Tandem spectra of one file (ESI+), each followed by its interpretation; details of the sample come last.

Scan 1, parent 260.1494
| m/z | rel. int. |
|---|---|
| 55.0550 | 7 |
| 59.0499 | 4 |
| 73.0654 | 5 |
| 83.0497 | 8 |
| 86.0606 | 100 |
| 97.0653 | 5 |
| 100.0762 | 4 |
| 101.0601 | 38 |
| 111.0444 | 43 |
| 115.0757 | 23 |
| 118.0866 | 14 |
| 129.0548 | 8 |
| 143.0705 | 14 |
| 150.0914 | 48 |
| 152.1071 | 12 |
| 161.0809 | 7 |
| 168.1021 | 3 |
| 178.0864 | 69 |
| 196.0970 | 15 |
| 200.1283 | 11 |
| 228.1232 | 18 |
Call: Ion C12H22NO5+, likely [M+H]+ of C12H21NO5; structure open. It comes off at 4.0 min.

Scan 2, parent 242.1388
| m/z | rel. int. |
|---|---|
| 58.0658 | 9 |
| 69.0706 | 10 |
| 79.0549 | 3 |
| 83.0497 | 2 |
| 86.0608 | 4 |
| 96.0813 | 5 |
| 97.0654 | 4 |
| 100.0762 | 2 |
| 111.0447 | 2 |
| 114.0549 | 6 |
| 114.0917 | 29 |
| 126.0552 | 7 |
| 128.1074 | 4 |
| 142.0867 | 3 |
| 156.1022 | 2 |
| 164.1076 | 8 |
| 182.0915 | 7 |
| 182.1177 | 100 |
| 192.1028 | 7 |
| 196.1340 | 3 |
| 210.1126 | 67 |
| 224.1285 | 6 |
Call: Composition C12H20NO4+; not identified further. It comes off at 4.0 min.

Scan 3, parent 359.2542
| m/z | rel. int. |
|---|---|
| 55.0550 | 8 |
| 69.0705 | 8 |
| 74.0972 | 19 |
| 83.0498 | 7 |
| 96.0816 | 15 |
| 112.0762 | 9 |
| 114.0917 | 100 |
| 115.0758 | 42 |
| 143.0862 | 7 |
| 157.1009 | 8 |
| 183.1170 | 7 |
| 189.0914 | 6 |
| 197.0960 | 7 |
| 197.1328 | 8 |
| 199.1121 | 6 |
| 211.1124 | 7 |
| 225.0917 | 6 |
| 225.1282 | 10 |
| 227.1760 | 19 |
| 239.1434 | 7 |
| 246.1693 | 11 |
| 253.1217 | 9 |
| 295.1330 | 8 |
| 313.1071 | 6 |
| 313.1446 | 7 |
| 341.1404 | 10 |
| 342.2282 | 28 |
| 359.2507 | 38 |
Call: Ion C18H35N2O5+, likely [M+H]+ of C18H34N2O5; structure open. Likely class: Fatty Acyls. It comes off at 3.9 min.

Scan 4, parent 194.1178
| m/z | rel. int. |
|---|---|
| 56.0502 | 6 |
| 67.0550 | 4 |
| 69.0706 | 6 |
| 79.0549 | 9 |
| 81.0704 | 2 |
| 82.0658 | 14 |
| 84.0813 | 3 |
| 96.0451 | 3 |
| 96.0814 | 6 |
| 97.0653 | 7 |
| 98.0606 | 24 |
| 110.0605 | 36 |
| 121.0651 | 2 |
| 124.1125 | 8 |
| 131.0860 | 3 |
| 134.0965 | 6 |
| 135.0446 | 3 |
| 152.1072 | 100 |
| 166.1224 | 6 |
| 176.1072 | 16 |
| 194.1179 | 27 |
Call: Composition C11H16NO2+; not identified further. It comes off at 3.9 min.

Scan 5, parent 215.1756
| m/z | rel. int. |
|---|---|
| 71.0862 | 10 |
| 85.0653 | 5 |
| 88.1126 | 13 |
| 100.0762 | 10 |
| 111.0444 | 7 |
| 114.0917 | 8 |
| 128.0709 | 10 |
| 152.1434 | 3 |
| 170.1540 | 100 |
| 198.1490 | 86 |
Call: Ion C11H23N2O2+, likely [M+H]+ of C11H22N2O2; structure open. Likely class: Fatty Acyls. It comes off at 4.0 min.
Structure candidates for C11H22N2O2 [M+H]+, most likely first: 0.38 N'-pentylhexanediamide, CCCCCNC(=O)CCCCC(N)=O | 0.07 CCC(C)CNC(=O)CCCCC(N)=O (in silico) | 0.04 N'-(3-methylbutyl)hexanediamide, CC(C)CCNC(=O)CCCCC(N)=O | 0.51 other

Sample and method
Source given for the study: environmental samples
Mass spectrometer: Q Exactive HF
Preparation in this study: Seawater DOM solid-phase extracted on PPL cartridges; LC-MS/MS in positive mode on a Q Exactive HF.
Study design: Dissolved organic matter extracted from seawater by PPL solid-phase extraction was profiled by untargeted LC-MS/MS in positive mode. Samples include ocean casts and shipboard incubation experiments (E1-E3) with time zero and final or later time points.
Material: seawater dissolved organic matter
Extract: PPL solid-phase extraction
Setting: ocean cast 12
Method: LC-MS/MS positive mode, Q Exactive HF
Dataset: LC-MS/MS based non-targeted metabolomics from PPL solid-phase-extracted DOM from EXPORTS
